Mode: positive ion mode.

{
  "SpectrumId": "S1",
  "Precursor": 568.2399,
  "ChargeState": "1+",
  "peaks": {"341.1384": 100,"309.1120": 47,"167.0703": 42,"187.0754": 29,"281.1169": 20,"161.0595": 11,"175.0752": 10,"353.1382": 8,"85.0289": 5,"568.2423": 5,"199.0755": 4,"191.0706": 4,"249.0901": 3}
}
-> C27H38NO12+; most likely C27H34O12 as [M+NH4]+. No structure assigned. It comes off at 272 s.
Fragment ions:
- 568.2423 = precursor
- 341.1384 = C20H21O5+
- 309.1120 = C19H17O4+
- 281.1169 = C18H17O3+
- 199.0755 = C13H11O2+
- 191.0706 = C11H11O3+
- 187.0754 = C12H11O2+
- 175.0752 = C11H11O2+
- 167.0703 = C9H11O3+
- 161.0595 = C10H9O2+
- 85.0289 = C4H5O2+
Candidates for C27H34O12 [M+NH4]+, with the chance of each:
- COc1cc(C2Oc3c(OC)cc(C=CCOC4OC(CO)C(O)C(O)C4O)cc3C2CO)cc(OC)c1O (in silico) (13%)
- Scorzonoside, COc1cc(C2Oc3c(OC)cc(C=CCO)cc3C2CO)cc(OC)c1OC1OC(CO)C(O)C(O)C1O (7%)
- something else (80%)

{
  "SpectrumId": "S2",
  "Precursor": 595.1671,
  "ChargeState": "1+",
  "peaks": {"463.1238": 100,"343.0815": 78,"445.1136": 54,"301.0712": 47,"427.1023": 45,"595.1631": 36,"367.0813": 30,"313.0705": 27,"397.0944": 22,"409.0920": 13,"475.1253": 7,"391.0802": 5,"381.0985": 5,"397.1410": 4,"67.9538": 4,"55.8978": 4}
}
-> The ion is C27H31O15+. It comes off at 279 s.
Fragment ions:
- 595.1631 = precursor
- 475.1253 = C23H23O11+
- 463.1238 = C22H23O11+
- 445.1136 = C22H21O10+
- 427.1023 = C22H19O9+
- 367.0813 = C20H15O7+
- 343.0815 = C18H15O7+
- 313.0705 = C17H13O6+
- 301.0712 = C16H13O6+

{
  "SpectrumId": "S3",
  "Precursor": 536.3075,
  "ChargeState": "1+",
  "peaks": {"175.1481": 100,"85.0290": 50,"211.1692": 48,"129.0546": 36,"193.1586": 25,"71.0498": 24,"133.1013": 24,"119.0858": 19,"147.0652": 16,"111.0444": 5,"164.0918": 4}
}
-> C25H46NO11+; most likely C25H42O11 as [M+NH4]+. No structure assigned. It comes off at 280 s.
Fragment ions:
- 211.1692 = C13H23O2+
- 193.1586 = C13H21O+
- 175.1481 = C13H19+
- 164.0918 = C6H14NO4+
- 147.0652 = C6H11O4+
- 133.1013 = C10H13+
- 129.0546 = C6H9O3+
- 119.0858 = C9H11+
- 111.0444 = C6H7O2+
- 85.0290 = C4H5O2+
- 71.0498 = C4H7O+

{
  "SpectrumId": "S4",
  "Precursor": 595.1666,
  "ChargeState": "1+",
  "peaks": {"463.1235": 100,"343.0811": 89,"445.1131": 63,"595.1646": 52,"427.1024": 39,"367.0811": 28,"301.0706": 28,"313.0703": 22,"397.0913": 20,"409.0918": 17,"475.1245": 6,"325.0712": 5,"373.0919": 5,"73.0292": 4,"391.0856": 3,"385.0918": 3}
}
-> The ion is C27H31O15+. Likely class: Flavonoids. It comes off at 271 s.
Fragment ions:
- 595.1646 = precursor
- 475.1245 = C23H23O11+
- 463.1235 = C22H23O11+
- 445.1131 = C22H21O10+
- 427.1024 = C22H19O9+
- 397.0913 = C21H17O8+
- 373.0919 = C19H17O8+
- 367.0811 = C20H15O7+
- 343.0811 = C18H15O7+
- 325.0712 = C18H13O6+
- 313.0703 = C17H13O6+
- 301.0706 = C16H13O6+

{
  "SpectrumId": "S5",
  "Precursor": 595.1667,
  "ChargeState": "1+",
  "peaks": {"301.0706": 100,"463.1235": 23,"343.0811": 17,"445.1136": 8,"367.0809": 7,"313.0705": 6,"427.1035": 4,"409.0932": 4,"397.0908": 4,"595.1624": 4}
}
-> The ion is C27H31O15+. It comes off at 283 s.
Fragment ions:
- 595.1624 = precursor
- 463.1235 = C22H23O11+
- 445.1136 = C22H21O10+
- 427.1035 = C22H19O9+
- 367.0809 = C20H15O7+
- 343.0811 = C18H15O7+
- 313.0705 = C17H13O6+
- 301.0706 = C16H13O6+

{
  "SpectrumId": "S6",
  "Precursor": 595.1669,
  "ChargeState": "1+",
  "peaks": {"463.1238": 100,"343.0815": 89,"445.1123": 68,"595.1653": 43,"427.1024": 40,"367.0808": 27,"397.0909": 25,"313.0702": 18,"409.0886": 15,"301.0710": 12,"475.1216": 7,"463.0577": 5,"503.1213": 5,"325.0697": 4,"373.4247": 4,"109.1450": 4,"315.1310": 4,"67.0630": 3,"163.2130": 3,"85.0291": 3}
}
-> The ion is C27H31O15+. It comes off at 276 s.
Fragment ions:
- 595.1653 = precursor
- 463.1238 = C22H23O11+
- 445.1123 = C22H21O10+
- 427.1024 = C22H19O9+
- 397.0909 = C21H17O8+
- 367.0808 = C20H15O7+
- 343.0815 = C18H15O7+
- 313.0702 = C17H13O6+
- 301.0710 = C16H13O6+

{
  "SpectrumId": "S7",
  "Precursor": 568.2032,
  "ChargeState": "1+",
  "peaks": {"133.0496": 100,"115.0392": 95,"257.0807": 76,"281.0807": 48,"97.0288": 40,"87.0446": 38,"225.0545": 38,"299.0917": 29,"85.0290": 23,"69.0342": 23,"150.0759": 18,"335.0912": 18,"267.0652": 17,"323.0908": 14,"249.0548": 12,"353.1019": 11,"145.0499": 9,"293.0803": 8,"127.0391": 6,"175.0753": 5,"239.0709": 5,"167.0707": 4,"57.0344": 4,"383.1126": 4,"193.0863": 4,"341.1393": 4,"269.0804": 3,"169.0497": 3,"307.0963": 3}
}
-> C26H34NO13+; most likely C26H30O13 as [M+NH4]+. No structure assigned. It comes off at 279 s.
Fragment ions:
- 299.0917 = C17H15O5+
- 293.0803 = C18H13O4+
- 281.0807 = C17H13O4+
- 267.0652 = C16H11O4+
- 257.0807 = C15H13O4+
- 249.0548 = C16H9O3+
- 239.0709 = C15H11O3+
- 225.0545 = C14H9O3+
- 175.0753 = C11H11O2+
- 167.0707 = C9H11O3+
- 150.0759 = C5H12NO4+
- 145.0499 = C6H9O4+
- 133.0496 = C5H9O4+
- 127.0391 = C6H7O3+
- 115.0392 = C5H7O3+
- 97.0288 = C5H5O2+
- 87.0446 = C4H7O2+
- 85.0290 = C4H5O2+
- 69.0342 = C4H5O+
- 57.0344 = C3H5O+

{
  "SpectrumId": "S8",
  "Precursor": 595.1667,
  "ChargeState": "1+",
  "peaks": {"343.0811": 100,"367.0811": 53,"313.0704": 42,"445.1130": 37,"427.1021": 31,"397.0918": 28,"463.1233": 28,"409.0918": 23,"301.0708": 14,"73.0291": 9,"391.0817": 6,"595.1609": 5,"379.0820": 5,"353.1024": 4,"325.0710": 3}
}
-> The ion is C27H31O15+. It comes off at 281 s.
Fragment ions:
- 595.1609 = precursor
- 463.1233 = C22H23O11+
- 445.1130 = C22H21O10+
- 427.1021 = C22H19O9+
- 397.0918 = C21H17O8+
- 367.0811 = C20H15O7+
- 343.0811 = C18H15O7+
- 313.0704 = C17H13O6+
- 301.0708 = C16H13O6+
- 73.0291 = C3H5O2+

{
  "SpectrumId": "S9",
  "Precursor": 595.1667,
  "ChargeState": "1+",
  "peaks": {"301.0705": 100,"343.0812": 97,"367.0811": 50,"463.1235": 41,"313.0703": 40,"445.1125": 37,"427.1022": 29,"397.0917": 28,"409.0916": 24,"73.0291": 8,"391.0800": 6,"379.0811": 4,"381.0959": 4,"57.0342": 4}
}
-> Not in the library, but it fragments like Polygalaxanthone III (COc1cc2c(=O)c3c(O)c(C4OC(COC5OCC(O)(CO)C5O)C(O)C(O)C4O)c(O)cc3oc2cc1O) offset by +26.0157 = +C2H2. Ion C27H31O15+, neutral C27H30O15. Reads as C2H2 more (two carbons and a double bond). Treat the relationship as a lead only. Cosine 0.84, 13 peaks. It comes off at 282 s.
Fragment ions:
- 463.1235 = C22H23O11+
- 445.1125 = C22H21O10+
- 427.1022 = C22H19O9+
- 397.0917 = C21H17O8+
- 367.0811 = C20H15O7+
- 343.0812 = C18H15O7+
- 313.0703 = C17H13O6+
- 301.0705 = C16H13O6+

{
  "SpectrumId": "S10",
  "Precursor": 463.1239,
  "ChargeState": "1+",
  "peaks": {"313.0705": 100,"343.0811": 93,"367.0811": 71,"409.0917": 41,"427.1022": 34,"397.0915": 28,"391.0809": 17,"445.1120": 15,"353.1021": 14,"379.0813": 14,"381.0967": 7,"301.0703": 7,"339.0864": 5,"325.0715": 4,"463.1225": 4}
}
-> The ion is C22H23O11+. It comes off at 271 s.
Fragment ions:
- 463.1225 = precursor
- 445.1120 = C22H21O10+ (H2O lost)
- 427.1022 = C22H19O9+ (2 H2O lost)
- 409.0917 = C22H17O8+ (3 H2O lost)
- 397.0915 = C21H17O8+ (CH6O3 lost)
- 391.0809 = C22H15O7+ (H8O4 lost)
- 381.0967 = C21H17O7+ (CH6O4 lost)
- 379.0813 = C21H15O7+ (CH8O4 lost)
- 367.0811 = C20H15O7+ (C2H8O4 lost)
- 353.1021 = C20H17O6+
- 343.0811 = C18H15O7+
- 339.0864 = C19H15O6+
- 325.0715 = C18H13O6+
- 313.0705 = C17H13O6+
- 301.0703 = C16H13O6+

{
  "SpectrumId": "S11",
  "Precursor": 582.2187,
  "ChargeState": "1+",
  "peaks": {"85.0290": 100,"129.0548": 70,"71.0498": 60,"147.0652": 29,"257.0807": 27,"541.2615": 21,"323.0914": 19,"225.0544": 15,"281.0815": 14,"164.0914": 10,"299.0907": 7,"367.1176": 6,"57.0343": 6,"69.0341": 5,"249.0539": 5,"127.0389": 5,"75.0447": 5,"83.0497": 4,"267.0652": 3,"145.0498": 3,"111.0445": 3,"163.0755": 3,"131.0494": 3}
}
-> C27H36NO13+; most likely C27H32O13 as [M+NH4]+. No structure assigned. It comes off at 278 s.
Fragment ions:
- 299.0907 = C17H15O5+
- 281.0815 = C17H13O4+
- 257.0807 = C15H13O4+
- 249.0539 = C16H9O3+
- 225.0544 = C14H9O3+
- 164.0914 = C6H14NO4+
- 147.0652 = C6H11O4+
- 129.0548 = C6H9O3+
- 127.0389 = C6H7O3+
- 85.0290 = C4H5O2+
- 75.0447 = C3H7O2+
- 71.0498 = C4H7O+
- 69.0341 = C4H5O+
- 57.0343 = C3H5O+

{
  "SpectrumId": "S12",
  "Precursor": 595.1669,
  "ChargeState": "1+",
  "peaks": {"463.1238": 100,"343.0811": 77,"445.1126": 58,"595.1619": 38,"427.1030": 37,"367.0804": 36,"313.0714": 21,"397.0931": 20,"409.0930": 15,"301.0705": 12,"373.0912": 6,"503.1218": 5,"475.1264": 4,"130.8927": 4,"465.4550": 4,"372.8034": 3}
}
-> The ion is C27H31O15+. It comes off at 277 s.
Fragment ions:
- 595.1619 = precursor
- 463.1238 = C22H23O11+
- 445.1126 = C22H21O10+
- 427.1030 = C22H19O9+
- 397.0931 = C21H17O8+
- 373.0912 = C19H17O8+
- 367.0804 = C20H15O7+
- 343.0811 = C18H15O7+
- 313.0714 = C17H13O6+
- 301.0705 = C16H13O6+

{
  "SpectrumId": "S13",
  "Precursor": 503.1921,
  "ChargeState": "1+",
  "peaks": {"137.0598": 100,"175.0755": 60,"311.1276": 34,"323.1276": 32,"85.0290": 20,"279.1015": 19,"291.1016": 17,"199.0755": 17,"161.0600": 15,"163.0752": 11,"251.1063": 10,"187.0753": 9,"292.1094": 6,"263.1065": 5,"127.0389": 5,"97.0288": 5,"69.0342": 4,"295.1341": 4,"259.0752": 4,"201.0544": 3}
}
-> The ion is C26H31O10+. It comes off at 284 s.
Fragment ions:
- 323.1276 = C20H19O4+
- 311.1276 = C19H19O4+
- 291.1016 = C19H15O3+
- 279.1015 = C18H15O3+
- 263.1065 = C18H15O2+
- 251.1063 = C17H15O2+
- 199.0755 = C13H11O2+
- 187.0753 = C12H11O2+
- 175.0755 = C11H11O2+
- 163.0752 = C10H11O2+
- 161.0600 = C10H9O2+
- 137.0598 = C8H9O2+
- 127.0389 = C6H7O3+
- 97.0288 = C5H5O2+
- 85.0290 = C4H5O2+
- 69.0342 = C4H5O+

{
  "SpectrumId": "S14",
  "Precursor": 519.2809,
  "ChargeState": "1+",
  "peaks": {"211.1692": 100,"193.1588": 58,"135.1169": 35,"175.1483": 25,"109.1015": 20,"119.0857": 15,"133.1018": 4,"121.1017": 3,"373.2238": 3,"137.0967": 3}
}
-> C25H43O11+; most likely C25H42O11 as [M+H]+. No structure assigned. It comes off at 277 s.
Fragment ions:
- 211.1692 = C13H23O2+
- 193.1588 = C13H21O+
- 175.1483 = C13H19+
- 135.1169 = C10H15+
- 119.0857 = C9H11+
- 109.1015 = C8H13+

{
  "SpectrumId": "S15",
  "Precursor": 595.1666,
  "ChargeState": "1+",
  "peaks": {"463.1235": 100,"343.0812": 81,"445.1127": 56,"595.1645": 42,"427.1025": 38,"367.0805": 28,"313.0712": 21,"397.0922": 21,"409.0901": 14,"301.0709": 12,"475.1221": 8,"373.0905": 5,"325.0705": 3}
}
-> The ion is C27H31O15+. Likely class: Flavonoids. It comes off at 274 s.
Fragment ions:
- 595.1645 = precursor
- 475.1221 = C23H23O11+
- 463.1235 = C22H23O11+
- 445.1127 = C22H21O10+
- 427.1025 = C22H19O9+
- 397.0922 = C21H17O8+
- 367.0805 = C20H15O7+
- 343.0812 = C18H15O7+
- 313.0712 = C17H13O6+
- 301.0709 = C16H13O6+

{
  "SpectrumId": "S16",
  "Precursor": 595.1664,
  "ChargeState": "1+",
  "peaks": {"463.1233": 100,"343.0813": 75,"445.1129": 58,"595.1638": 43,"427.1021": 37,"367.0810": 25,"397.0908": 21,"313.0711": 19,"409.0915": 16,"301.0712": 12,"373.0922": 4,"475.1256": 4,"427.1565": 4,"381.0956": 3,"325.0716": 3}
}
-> The ion is C27H31O15+. Likely class: Flavonoids. It comes off at 273 s.
Fragment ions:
- 595.1638 = precursor
- 463.1233 = C22H23O11+
- 445.1129 = C22H21O10+
- 427.1021 = C22H19O9+
- 397.0908 = C21H17O8+
- 373.0922 = C19H17O8+
- 367.0810 = C20H15O7+
- 343.0813 = C18H15O7+
- 313.0711 = C17H13O6+
- 301.0712 = C16H13O6+

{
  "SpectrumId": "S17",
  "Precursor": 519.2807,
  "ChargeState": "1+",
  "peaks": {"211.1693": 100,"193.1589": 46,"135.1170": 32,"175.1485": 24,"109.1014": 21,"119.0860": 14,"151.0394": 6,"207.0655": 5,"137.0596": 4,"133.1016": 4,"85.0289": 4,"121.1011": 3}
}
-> The ion is C25H43O11+. It comes off at 278 s.
Fragment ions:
- 211.1693 = C13H23O2+
- 207.0655 = C11H11O4+
- 193.1589 = C13H21O+
- 175.1485 = C13H19+
- 151.0394 = C8H7O3+
- 137.0596 = C8H9O2+
- 135.1170 = C10H15+
- 133.1016 = C10H13+
- 119.0860 = C9H11+
- 109.1014 = C8H13+

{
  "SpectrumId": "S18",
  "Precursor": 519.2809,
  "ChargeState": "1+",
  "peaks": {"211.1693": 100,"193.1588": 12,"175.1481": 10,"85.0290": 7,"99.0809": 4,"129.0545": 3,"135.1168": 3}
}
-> The ion is C25H43O11+. It comes off at 284 s.
Fragment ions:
- 211.1693 = C13H23O2+
- 193.1588 = C13H21O+
- 175.1481 = C13H19+
- 99.0809 = C6H11O+
- 85.0290 = C4H5O2+

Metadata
Source given for the study: Viridiplantae
Mass spectrometer: Orbitrap Fusion
Material: leaf
Setting: botanical garden, adult live plants
Project: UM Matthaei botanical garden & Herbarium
Keywords: Plant peptides
Accession: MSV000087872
